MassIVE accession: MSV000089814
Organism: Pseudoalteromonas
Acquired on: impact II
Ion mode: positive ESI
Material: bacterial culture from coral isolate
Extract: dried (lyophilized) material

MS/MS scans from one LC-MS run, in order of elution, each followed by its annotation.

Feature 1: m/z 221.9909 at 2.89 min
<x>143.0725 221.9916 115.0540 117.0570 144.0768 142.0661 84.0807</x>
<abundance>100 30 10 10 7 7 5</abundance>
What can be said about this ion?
Ion C10H9BrN+, likely [M+H]+ of C10H8BrN; structure open. Estimated probability 0.96.
Annotated peaks: m/z 221.9916 precursor; m/z 143.0725 C10H9N+•; m/z 115.0540 C9H7+

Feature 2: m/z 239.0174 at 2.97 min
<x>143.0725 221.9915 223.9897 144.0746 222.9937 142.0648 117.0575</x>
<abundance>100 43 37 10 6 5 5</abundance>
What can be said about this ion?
Ion C10H12BrN2+, likely [M+H]+ of C10H11BrN2; structure open. Class: Indoles and derivatives. Estimated probability 0.99.
Annotated peaks: m/z 221.9915 C10H9BrN+; m/z 143.0725 C10H9N+•

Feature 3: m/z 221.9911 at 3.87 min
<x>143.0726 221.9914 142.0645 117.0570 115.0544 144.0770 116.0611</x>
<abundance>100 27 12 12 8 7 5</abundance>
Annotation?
Ion C10H9BrN+, likely [M+H]+ of C10H8BrN; structure open. Estimated probability 0.96.
Annotated peaks: m/z 221.9914 precursor; m/z 143.0726 C10H9N+•; m/z 142.0645 C10H8N+; m/z 117.0570 C8H7N+•; m/z 115.0544 C9H7+

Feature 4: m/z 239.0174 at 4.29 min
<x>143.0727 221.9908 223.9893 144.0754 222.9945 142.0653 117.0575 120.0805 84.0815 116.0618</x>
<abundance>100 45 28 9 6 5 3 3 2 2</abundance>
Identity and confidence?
Ion C10H12BrN2+, likely [M+H]+ of C10H11BrN2; structure open. Class: Indoles and derivatives. Estimated probability 0.99.
Annotated peaks: m/z 221.9908 C10H9BrN+; m/z 143.0727 C10H9N+•

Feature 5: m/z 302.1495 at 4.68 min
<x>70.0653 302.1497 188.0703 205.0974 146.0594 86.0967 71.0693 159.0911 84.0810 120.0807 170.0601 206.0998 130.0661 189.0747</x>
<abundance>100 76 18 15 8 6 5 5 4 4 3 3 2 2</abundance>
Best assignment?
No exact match. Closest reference: Val-trp, CC(C)C(N)C(=O)NC(Cc1c[nH]c2ccccc12)C(=O)O ([M+H]+ 304.1656), shifted by -2.0157 (-H2). So [M+H]+ of C16H19N3O3. Likely change: two fewer hydrogens (one more ring or double bond). Treat the relationship as a lead only.
Annotated peaks: m/z 302.1497 precursor; m/z 205.0974 C11H13N2O2+; m/z 188.0703 C11H10NO2+; m/z 170.0601 C11H8NO+; m/z 159.0911 C10H11N2+; m/z 146.0594 C9H8NO+; m/z 120.0807 C8H10N+; m/z 86.0967 C5H12N+; m/z 84.0810 C5H10N+; m/z 70.0653 C4H8N+

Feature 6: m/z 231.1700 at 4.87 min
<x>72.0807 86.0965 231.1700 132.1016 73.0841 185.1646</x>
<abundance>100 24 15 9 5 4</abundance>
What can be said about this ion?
Ion C11H23N2O3+, likely [M+H]+ of C11H22N2O3; structure open. Class: Carboxylic acids and derivatives. Estimated probability 0.99.
Annotated peaks: m/z 231.1700 precursor; m/z 132.1016 C6H14NO2+; m/z 86.0965 C5H12N+; m/z 72.0807 C4H10N+
Possible structures for C11H22N2O3 [M+H]+ (probability): Valylleucine, CC(C)CC(NC(=O)C(N)C(C)C)C(=O)O 0.08; ValylIsoleucine, CCC(C)C(NC(=O)C(N)C(C)C)C(=O)O 0.05; none of these 0.87

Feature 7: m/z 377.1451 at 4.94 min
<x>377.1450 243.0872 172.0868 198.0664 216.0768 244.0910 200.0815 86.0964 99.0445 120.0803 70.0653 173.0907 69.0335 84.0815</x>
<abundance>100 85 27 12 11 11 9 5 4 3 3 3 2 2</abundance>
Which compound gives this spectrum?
Riboflavin, C17H20N4O6, [M+H]+, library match (level 2). SMILES Cc1cc2nc3c(=O)[nH]c(=O)nc-3n(CC(O)C(O)C(O)CO)c2cc1C. Compound class: Pteridines and derivatives.
Annotated peaks: m/z 377.1450 precursor; m/z 243.0872 C12H11N4O2+ (piece *n1c2nc(=O)[nH]c(=O)c-2nc2cc(C)c(C)cc21); m/z 216.0768 C11H10N3O2+; m/z 200.0815 C11H10N3O+; m/z 198.0664 C11H8N3O+; m/z 172.0868 C10H10N3+; m/z 99.0445 C5H7O2+; m/z 69.0335 C4H5O+

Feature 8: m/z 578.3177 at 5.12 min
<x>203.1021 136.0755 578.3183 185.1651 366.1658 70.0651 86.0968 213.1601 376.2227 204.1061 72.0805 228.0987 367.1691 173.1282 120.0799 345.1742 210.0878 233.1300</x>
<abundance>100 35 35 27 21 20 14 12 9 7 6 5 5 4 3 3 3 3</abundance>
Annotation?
Ion C28H44N5O8+, likely [M+H]+ of C28H43N5O8; structure open. Class: Polypeptides. Estimated probability 1.00.
Annotated peaks: m/z 578.3183 precursor; m/z 376.2227 C20H30N3O4+; m/z 366.1658 C17H24N3O6+; m/z 213.1601 C11H21N2O2+; m/z 203.1021 C8H15N2O4+; m/z 185.1651 C10H21N2O+; m/z 173.1282 C8H17N2O2+; m/z 136.0755 C8H10NO+; m/z 86.0968 C5H12N+; m/z 72.0805 C4H10N+; m/z 70.0651 C4H8N+

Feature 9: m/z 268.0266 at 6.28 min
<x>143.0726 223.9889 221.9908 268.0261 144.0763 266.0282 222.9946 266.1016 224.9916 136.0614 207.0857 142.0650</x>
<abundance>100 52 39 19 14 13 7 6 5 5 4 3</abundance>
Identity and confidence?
Unknown.

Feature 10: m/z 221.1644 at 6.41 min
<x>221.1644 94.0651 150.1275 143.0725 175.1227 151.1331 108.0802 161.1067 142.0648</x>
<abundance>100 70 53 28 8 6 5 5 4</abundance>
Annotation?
Ion C13H21N2O+, likely [M+H]+ of C13H20N2O; structure open. Estimated probability 0.89.
Annotated peaks: m/z 221.1644 precursor; m/z 175.1227 C11H15N2+; m/z 161.1067 C10H13N2+; m/z 150.1275 C10H16N+; m/z 143.0725 C10H9N+•; m/z 108.0802 C7H10N+; m/z 94.0651 C6H8N+

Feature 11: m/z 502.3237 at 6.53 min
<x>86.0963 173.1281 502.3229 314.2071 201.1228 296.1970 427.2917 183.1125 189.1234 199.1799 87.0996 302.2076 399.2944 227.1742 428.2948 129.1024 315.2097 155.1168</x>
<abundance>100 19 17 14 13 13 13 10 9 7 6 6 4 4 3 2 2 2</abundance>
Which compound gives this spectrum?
Ion C23H44N5O7+, likely [M+H]+ of C23H43N5O7; structure open. Class: Polypeptides. Estimated probability 1.00.
Annotated peaks: m/z 502.3229 precursor; m/z 427.2917 C21H39N4O5+; m/z 314.2071 C15H28N3O4+; m/z 302.2076 C14H28N3O4+; m/z 296.1970 C15H26N3O3+; m/z 201.1228 C9H17N2O3+; m/z 199.1799 C11H23N2O+; m/z 189.1234 C8H17N2O3+; m/z 183.1125 C9H15N2O2+; m/z 173.1281 C8H17N2O2+; m/z 86.0963 C5H12N+

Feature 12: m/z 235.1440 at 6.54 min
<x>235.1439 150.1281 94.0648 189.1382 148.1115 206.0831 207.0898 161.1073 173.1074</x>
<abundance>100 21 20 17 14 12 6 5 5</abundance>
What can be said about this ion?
Composition C13H19N2O2+; not identified further. Estimated probability 0.94.
Annotated peaks: m/z 235.1439 precursor; m/z 189.1382 C12H17N2+; m/z 173.1074 C11H13N2+; m/z 161.1073 C10H13N2+; m/z 150.1281 C10H16N+; m/z 148.1115 C10H14N+; m/z 94.0648 C6H8N+

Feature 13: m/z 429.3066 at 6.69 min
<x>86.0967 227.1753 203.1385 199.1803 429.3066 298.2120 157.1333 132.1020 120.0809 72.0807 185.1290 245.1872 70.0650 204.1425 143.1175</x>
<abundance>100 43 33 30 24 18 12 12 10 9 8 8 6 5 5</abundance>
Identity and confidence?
Ion C21H41N4O5+, likely [M+H]+ of C21H40N4O5; structure open. Class: Polypeptides. Estimated probability 0.98.
Annotated peaks: m/z 429.3066 precursor; m/z 298.2120 C15H28N3O3+; m/z 227.1753 C12H23N2O2+; m/z 203.1385 C9H19N2O3+; m/z 199.1803 C11H23N2O+; m/z 185.1290 C9H17N2O2+; m/z 157.1333 C8H17N2O+; m/z 143.1175 C7H15N2O+; m/z 132.1020 C6H14NO2+; m/z 120.0809 C8H10N+; m/z 86.0967 C5H12N+; m/z 72.0807 C4H10N+; m/z 70.0650 C4H8N+

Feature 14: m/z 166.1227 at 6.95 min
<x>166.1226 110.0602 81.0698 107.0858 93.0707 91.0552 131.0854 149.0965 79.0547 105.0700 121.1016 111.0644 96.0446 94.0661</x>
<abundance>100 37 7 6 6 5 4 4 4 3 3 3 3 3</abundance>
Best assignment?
Composition C10H16NO+; not identified further. Estimated probability 1.00.
Annotated peaks: m/z 166.1226 precursor; m/z 149.0965 C10H13O+; m/z 131.0854 C10H11+; m/z 121.1016 C9H13+; m/z 110.0602 C6H8NO+; m/z 107.0858 C8H11+; m/z 105.0700 C8H9+; m/z 96.0446 C5H6NO+; m/z 93.0707 C7H9+; m/z 81.0698 C6H9+; m/z 79.0547 C6H7+

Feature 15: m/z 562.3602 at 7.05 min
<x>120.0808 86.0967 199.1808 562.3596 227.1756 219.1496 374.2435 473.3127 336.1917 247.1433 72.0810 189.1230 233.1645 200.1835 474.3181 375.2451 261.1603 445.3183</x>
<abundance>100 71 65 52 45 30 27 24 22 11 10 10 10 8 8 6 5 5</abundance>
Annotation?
Ion C29H48N5O6+, likely [M+H]+ of C29H47N5O6; structure open. Class: Polypeptides. Estimated probability 1.00.
Annotated peaks: m/z 562.3596 precursor; m/z 473.3127 C26H41N4O4+; m/z 374.2435 C21H32N3O3+; m/z 336.1917 C17H26N3O4+; m/z 261.1603 C15H21N2O2+; m/z 247.1433 C14H19N2O2+; m/z 233.1645 C14H21N2O+; m/z 227.1756 C12H23N2O2+; m/z 219.1496 C13H19N2O+; m/z 199.1808 C11H23N2O+; m/z 189.1230 C8H17N2O3+; m/z 120.0808 C8H10N+; m/z 86.0967 C5H12N+; m/z 72.0810 C4H10N+

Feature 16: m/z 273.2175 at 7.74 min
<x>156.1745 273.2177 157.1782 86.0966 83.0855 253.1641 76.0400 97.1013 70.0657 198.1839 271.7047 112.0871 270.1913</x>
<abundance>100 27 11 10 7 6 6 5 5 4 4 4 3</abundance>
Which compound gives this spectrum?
Ion C14H29N2O3+, likely [M+H]+ of C14H28N2O3; structure open. Class: Carboxylic acids and derivatives. Estimated probability 0.99.
Annotated peaks: m/z 273.2177 precursor; m/z 156.1745 C10H22N+; m/z 97.1013 C7H13+; m/z 86.0966 C5H12N+; m/z 83.0855 C6H11+; m/z 76.0400 C2H6NO2+; m/z 70.0657 C4H8N+
Possible structures for C14H28N2O3 [M+H]+ (probability): CCCCCCCCCC(N)CC(=O)NCC(=O)O (in silico) 0.21; none of these 0.79

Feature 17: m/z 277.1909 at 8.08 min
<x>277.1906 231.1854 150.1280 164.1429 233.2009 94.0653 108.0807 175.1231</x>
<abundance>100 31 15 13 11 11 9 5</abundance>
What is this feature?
Ion C16H25N2O2+, likely [M+H]+ of C16H24N2O2; structure open. Estimated probability 0.82.
Annotated peaks: m/z 277.1906 precursor; m/z 233.2009 C15H25N2+; m/z 231.1854 C15H23N2+; m/z 175.1231 C11H15N2+; m/z 164.1429 C11H18N+; m/z 150.1280 C10H16N+; m/z 108.0807 C7H10N+; m/z 94.0653 C6H8N+
Possible structures for C16H24N2O2 [M+H]+ (probability): O=C(O)C1CCCC2C3CC(CN12)C1=CCCCN1C3 (in silico) 0.08; Cn1ccc2c1CC1(C(=O)O)CCCN1C2C(C)(C)C 0.06; none of these 0.86

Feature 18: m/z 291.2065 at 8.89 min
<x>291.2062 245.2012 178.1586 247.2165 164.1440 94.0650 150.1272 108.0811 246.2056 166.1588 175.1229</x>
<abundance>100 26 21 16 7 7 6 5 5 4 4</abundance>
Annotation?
Composition C17H27N2O2+; not identified further. Estimated probability 0.99.
Annotated peaks: m/z 291.2062 precursor; m/z 247.2165 C16H27N2+; m/z 245.2012 C16H25N2+; m/z 178.1586 C12H20N+; m/z 175.1229 C11H15N2+; m/z 166.1588 C11H20N+; m/z 164.1440 C11H18N+; m/z 150.1272 C10H16N+; m/z 108.0811 C7H10N+; m/z 94.0650 C6H8N+

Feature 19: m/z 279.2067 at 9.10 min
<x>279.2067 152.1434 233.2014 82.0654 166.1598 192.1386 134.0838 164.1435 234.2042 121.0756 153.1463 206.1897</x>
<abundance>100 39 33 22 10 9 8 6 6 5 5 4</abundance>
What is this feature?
Composition C16H27N2O2+; not identified further. Estimated probability 0.98.
Annotated peaks: m/z 279.2067 precursor; m/z 233.2014 C15H25N2+; m/z 206.1897 C14H24N+; m/z 192.1386 C12H18NO+; m/z 166.1598 C11H20N+; m/z 164.1435 C11H18N+; m/z 152.1434 C10H18N+; m/z 134.0838 C8H10N2+•; m/z 121.0756 C7H9N2+; m/z 82.0654 C5H8N+

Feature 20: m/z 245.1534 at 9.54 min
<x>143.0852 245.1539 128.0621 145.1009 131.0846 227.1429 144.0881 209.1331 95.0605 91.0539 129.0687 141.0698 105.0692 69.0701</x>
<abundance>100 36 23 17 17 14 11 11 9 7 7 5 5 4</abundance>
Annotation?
Composition C16H21O2+; not identified further. Estimated probability 1.00.
Annotated peaks: m/z 245.1539 precursor; m/z 227.1429 C16H19O+; m/z 209.1331 C16H17+; m/z 145.1009 C11H13+; m/z 143.0852 C11H11+; m/z 141.0698 C11H9+; m/z 131.0846 C10H11+; m/z 128.0621 C10H8+•; m/z 105.0692 C8H9+; m/z 91.0539 C7H7+; m/z 69.0701 C5H9+

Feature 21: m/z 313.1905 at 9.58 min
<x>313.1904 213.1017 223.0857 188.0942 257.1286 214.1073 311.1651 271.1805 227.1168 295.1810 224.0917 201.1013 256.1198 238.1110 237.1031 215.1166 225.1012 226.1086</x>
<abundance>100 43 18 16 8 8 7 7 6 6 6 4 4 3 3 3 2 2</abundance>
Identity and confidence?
Composition C19H25N2O2+; not identified further. Estimated probability 0.98.
Annotated peaks: m/z 313.1904 precursor; m/z 295.1810 C19H23N2O+; m/z 271.1805 C17H23N2O+; m/z 257.1286 C15H17N2O2+; m/z 256.1198 C15H16N2O2+•; m/z 227.1168 C14H15N2O+; m/z 225.1012 C14H13N2O+; m/z 213.1017 C13H13N2O+; m/z 201.1013 C12H13N2O+; m/z 188.0942 C11H12N2O+•

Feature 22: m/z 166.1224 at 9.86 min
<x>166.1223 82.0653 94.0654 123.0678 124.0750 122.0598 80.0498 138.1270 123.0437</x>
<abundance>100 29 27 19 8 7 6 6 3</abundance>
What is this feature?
Composition C10H16NO+; not identified further. Estimated probability 0.99.
Annotated peaks: m/z 166.1223 precursor; m/z 138.1270 C9H16N+; m/z 124.0750 C7H10NO+; m/z 123.0678 C7H9NO+•; m/z 122.0598 C7H8NO+; m/z 94.0654 C6H8N+; m/z 82.0653 C5H8N+; m/z 80.0498 C5H6N+

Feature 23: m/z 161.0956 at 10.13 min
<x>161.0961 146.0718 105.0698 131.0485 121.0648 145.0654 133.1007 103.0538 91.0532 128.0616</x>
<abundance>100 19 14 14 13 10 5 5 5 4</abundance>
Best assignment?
Composition C11H13O+; not identified further. Estimated probability 1.00.
Annotated peaks: m/z 161.0961 precursor; m/z 146.0718 C10H10O+•; m/z 145.0654 C10H9O+; m/z 133.1007 C10H13+; m/z 131.0485 C9H7O+; m/z 128.0616 C10H8+•; m/z 121.0648 C8H9O+; m/z 105.0698 C8H9+; m/z 103.0538 C8H7+; m/z 91.0532 C7H7+

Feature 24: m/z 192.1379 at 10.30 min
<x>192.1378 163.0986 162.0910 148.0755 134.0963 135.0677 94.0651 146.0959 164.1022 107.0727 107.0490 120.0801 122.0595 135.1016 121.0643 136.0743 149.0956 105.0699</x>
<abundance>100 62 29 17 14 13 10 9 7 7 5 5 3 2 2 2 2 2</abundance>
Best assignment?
Ion C12H18NO+, likely [M+H]+ of C12H17NO; structure open. Estimated probability 0.85.
Annotated peaks: m/z 192.1378 precursor; m/z 163.0986 C10H13NO+•; m/z 162.0910 C10H12NO+; m/z 148.0755 C9H10NO+; m/z 146.0959 C10H12N+; m/z 135.0677 C8H9NO+•; m/z 134.0963 C9H12N+; m/z 122.0595 C7H8NO+; m/z 120.0801 C8H10N+; m/z 107.0727 C7H9N+•; m/z 107.0490 C7H7O+; m/z 94.0651 C6H8N+
Possible structures for C12H17NO [M+H]+ (probability): 4-(diethylamino)-2-methylbenzaldehyde, CCN(CC)c1ccc(C=O)c(C)c1 0.17; none of these 0.83

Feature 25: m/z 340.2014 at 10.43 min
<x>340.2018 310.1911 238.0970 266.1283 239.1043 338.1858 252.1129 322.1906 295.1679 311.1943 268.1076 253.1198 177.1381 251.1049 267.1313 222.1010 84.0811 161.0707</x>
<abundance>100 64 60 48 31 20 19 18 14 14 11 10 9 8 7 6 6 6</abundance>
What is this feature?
Ion C20H26N3O2+, likely [M+H]+ of C20H25N3O2; structure open. Estimated probability 0.94.
Annotated peaks: m/z 340.2018 precursor; m/z 322.1906 C20H24N3O+; m/z 310.1911 C19H24N3O+; m/z 295.1679 C18H21N3O+•; m/z 268.1076 C15H14N3O2+; m/z 266.1283 C16H16N3O+; m/z 252.1129 C15H14N3O+; m/z 251.1049 C15H13N3O+•; m/z 239.1043 C14H13N3O+•; m/z 238.0970 C14H12N3O+; m/z 177.1381 C11H17N2+; m/z 161.0707 C9H9N2O+; m/z 84.0811 C5H10N+

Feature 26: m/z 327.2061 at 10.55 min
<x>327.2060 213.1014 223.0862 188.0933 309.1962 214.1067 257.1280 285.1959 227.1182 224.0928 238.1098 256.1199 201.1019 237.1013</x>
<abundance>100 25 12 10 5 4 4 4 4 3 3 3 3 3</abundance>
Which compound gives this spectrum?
Ion C20H27N2O2+, likely [M+H]+ of C20H26N2O2; structure open. Class: Quinolines and derivatives. Estimated probability 0.93.
Annotated peaks: m/z 327.2060 precursor; m/z 309.1962 C20H25N2O+; m/z 285.1959 C18H25N2O+; m/z 257.1280 C15H17N2O2+; m/z 256.1199 C15H16N2O2+•; m/z 238.1098 C15H14N2O+•; m/z 227.1182 C14H15N2O+; m/z 213.1014 C13H13N2O+; m/z 201.1019 C12H13N2O+

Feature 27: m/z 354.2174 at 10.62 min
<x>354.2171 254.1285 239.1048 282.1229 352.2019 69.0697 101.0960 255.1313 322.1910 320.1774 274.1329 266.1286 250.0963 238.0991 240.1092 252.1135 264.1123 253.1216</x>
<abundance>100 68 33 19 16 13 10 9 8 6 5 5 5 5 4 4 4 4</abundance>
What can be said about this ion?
Ion C21H28N3O2+, likely [M+H]+ of C21H27N3O2; structure open. Estimated probability 0.94.
Annotated peaks: m/z 354.2171 precursor; m/z 322.1910 C20H24N3O+; m/z 282.1229 C16H16N3O2+; m/z 274.1329 C18H16N3+; m/z 266.1286 C16H16N3O+; m/z 254.1285 C15H16N3O+; m/z 253.1216 C17H17O2+; m/z 252.1135 C15H14N3O+; m/z 239.1048 C14H13N3O+•; m/z 101.0960 C6H13O+; m/z 69.0697 C5H9+

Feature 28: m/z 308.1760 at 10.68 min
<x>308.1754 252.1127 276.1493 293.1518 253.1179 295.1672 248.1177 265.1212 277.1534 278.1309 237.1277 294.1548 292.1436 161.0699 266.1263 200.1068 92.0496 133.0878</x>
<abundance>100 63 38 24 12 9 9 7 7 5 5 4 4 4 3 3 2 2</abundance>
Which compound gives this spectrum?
Ion C19H22N3O+, likely [M+H]+ of C19H21N3O; structure open. Class: Pyrroles. Estimated probability 0.94.
Annotated peaks: m/z 308.1754 precursor; m/z 295.1672 C18H21N3O+•; m/z 293.1518 C18H19N3O+•; m/z 292.1436 C18H18N3O+; m/z 276.1493 C18H18N3+; m/z 265.1212 C16H15N3O+•; m/z 252.1127 C15H14N3O+; m/z 248.1177 C16H14N3+; m/z 237.1277 C17H17O+; m/z 200.1068 C13H14NO+; m/z 161.0699 C9H9N2O+
Possible structures for C19H21N3O [M+H]+ (probability): COC1=CC(c2ccc[nH]2)=NC1=Cc1cc2c([nH]1)CCCC2C (in silico) 0.06; COc1cc(-c2ccc[nH]2)[nH]c1C=C1N=C(C)C2=C1CCCC2 (in silico) 0.04; none of these 0.90

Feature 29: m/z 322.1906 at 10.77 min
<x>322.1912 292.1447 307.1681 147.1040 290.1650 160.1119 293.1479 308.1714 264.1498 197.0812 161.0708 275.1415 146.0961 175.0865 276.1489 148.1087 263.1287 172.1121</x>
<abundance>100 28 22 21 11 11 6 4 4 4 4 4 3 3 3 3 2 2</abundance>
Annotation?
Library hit: Cycloprodigiosin; C20H23N3O; [M+H]+; COC1=CC(c2ccc[nH]2)=NC1=Cc1[nH]c(C)c2c1C(C)CCC2. Compound class: Organoheterocyclic compounds / Pyrroles.
Annotated peaks: m/z 322.1912 precursor; m/z 307.1681 C19H21N3O+•; m/z 292.1447 C18H18N3O+; m/z 290.1650 C19H20N3+; m/z 276.1489 C18H18N3+; m/z 275.1415 C18H17N3+•; m/z 264.1498 C17H18N3+; m/z 175.0865 C10H11N2O+ (piece *C=C1N=C(c2ccc[nH]2)C=C1OC); m/z 172.1121 C12H14N+; m/z 161.0708 C9H9N2O+; m/z 160.1119 C11H14N+; m/z 147.1040 C10H13N+•; m/z 146.0961 C10H12N+
